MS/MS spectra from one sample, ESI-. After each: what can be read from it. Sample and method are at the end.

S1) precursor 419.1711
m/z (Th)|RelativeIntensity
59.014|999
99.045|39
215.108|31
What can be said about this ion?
Likely formula C22H28O8 ([M-H]-, ion C22H27O8-). Confidence 0.85. Collision energy 27.5.
Candidates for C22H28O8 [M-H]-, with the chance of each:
  CC=C(C)C(=O)OC1CC(C)C2(O)CCC(C)(C=C3OC(=O)C(COC(C)=O)=C31)O2 (0.08)
  Eupacunolin, C=C1C(=O)OC2C=C(CO)C(OC(C)=O)CC(O)C(C)=CC(OC(=O)C(C)=CC)C12 (0.05)
  something else (0.87)
Assigned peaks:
  m/z 59.014 C2H3O2-

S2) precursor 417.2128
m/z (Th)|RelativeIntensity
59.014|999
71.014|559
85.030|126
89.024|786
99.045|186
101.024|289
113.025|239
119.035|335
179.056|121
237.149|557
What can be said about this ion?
Likely formula C20H34O9 ([M-H]-, ion C20H33O9-). Confidence 0.97. Collision energy 27.5.
Assigned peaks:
  m/z 237.149 C14H21O3-
  m/z 179.056 C6H11O6-
  m/z 119.035 C4H7O4-
  m/z 113.025 C5H5O3-
  m/z 101.024 C4H5O3-
  m/z 99.045 C5H7O2-
  m/z 89.024 C3H5O3-
  m/z 85.030 C4H5O2-
  m/z 71.014 C3H3O2-
  m/z 59.014 C2H3O2-

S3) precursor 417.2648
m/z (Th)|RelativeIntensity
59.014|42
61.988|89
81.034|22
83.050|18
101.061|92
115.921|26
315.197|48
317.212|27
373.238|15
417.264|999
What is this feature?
The ion is C25H37O5-. Class: Prenol lipids. Confidence 0.97. Collision energy 27.5.
Assigned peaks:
  m/z 417.264 precursor
  m/z 315.197 C20H27O3-
  m/z 101.061 C5H9O2-
  m/z 83.050 C5H7O-
  m/z 81.034 C5H5O-
  m/z 59.014 C2H3O2-

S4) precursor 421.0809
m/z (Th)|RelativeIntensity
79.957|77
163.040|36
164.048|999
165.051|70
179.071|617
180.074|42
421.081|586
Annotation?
Likely formula C16H22O11S ([M-H]-, ion C16H21O11S-). Confidence 0.97. Collision energy 27.5.
Assigned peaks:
  m/z 421.081 precursor
  m/z 179.071 C10H11O3-
  m/z 164.048 C9H8O3-•

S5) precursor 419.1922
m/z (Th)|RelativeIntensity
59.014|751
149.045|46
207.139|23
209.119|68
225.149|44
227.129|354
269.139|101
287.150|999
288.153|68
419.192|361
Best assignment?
Likely formula C19H32O10 ([M-H]-, ion C19H31O10-). Confidence 0.97. Collision energy 27.5.
Assigned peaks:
  m/z 419.192 precursor
  m/z 287.150 C14H23O6-
  m/z 227.129 C12H19O4-
  m/z 209.119 C12H17O3-
  m/z 149.045 C5H9O5-
  m/z 59.014 C2H3O2-

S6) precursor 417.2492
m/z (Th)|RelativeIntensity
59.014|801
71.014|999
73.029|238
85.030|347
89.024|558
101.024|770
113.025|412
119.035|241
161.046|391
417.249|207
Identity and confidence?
Likely formula C21H38O8 ([M-H]-, ion C21H37O8-). Class: Prenol lipids. Confidence 0.98. Collision energy 27.5.
Assigned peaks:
  m/z 417.249 precursor
  m/z 161.046 C6H9O5-
  m/z 119.035 C4H7O4-
  m/z 113.025 C5H5O3-
  m/z 101.024 C4H5O3-
  m/z 89.024 C3H5O3-
  m/z 85.030 C4H5O2-
  m/z 73.029 C3H5O2-
  m/z 71.014 C3H3O2-
  m/z 59.014 C2H3O2-

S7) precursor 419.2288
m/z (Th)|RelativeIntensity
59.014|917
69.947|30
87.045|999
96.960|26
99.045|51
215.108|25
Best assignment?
The ion is C20H35O9-. Confidence 0.97. Collision energy 27.5.
Assigned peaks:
  m/z 99.045 C5H7O2-
  m/z 87.045 C4H7O2-
  m/z 59.014 C2H3O2-

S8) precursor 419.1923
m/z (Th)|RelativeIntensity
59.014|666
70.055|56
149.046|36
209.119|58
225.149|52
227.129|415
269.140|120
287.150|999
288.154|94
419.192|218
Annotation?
Likely formula C19H32O10 ([M-H]-, ion C19H31O10-). Confidence 0.97. Collision energy 27.5.
Assigned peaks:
  m/z 419.192 precursor
  m/z 287.150 C14H23O6-
  m/z 269.140 C14H21O5-
  m/z 227.129 C12H19O4-
  m/z 209.119 C12H17O3-
  m/z 59.014 C2H3O2-

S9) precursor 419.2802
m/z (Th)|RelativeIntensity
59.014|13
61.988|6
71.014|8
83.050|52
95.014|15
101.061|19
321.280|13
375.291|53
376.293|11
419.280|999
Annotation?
Best ion formula, uncertain: C25H39O5-. Confidence 0.89. Collision energy 27.5.
Assigned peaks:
  m/z 419.280 precursor
  m/z 375.291 C24H39O3- (CO2 lost)
  m/z 321.280 C21H37O2- (C4H2O3 lost)
  m/z 101.061 C5H9O2-
  m/z 95.014 C5H3O2-
  m/z 83.050 C5H7O-
  m/z 71.014 C3H3O2-
  m/z 59.014 C2H3O2-

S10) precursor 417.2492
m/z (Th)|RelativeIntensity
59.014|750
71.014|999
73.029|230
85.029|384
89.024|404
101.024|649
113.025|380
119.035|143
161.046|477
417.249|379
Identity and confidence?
Likely formula C21H38O8 ([M-H]-, ion C21H37O8-). Class: Prenol lipids. Confidence 0.98. Collision energy 27.5.
Assigned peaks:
  m/z 417.249 precursor
  m/z 161.046 C6H9O5-
  m/z 119.035 C4H7O4-
  m/z 113.025 C5H5O3-
  m/z 101.024 C4H5O3-
  m/z 89.024 C3H5O3-
  m/z 85.029 C4H5O2-
  m/z 73.029 C3H5O2-
  m/z 71.014 C3H3O2-
  m/z 59.014 C2H3O2-

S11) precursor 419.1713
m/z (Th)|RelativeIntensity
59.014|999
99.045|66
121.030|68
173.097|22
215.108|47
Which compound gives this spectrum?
The ion is C22H27O8-. Confidence 0.96. Collision energy 27.5.
Assigned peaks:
  m/z 215.108 C14H15O2-
  m/z 121.030 C7H5O2-
  m/z 99.045 C5H7O2-
  m/z 59.014 C2H3O2-

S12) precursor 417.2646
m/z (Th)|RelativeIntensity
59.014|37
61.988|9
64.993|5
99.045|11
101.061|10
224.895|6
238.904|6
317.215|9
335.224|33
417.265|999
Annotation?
The ion is C25H37O5-. Confidence 0.98. Collision energy 27.5.
Assigned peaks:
  m/z 417.265 precursor
  m/z 335.224 C20H31O4- (C5H6O lost)
  m/z 101.061 C5H9O2-
  m/z 99.045 C5H7O2-
  m/z 59.014 C2H3O2-

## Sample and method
Source given for the study: Helianthus annuus
MS platform: Q Exactive
Data set: Reference metabolome of Helianthus annuus, several tissues, redundant spectra removed
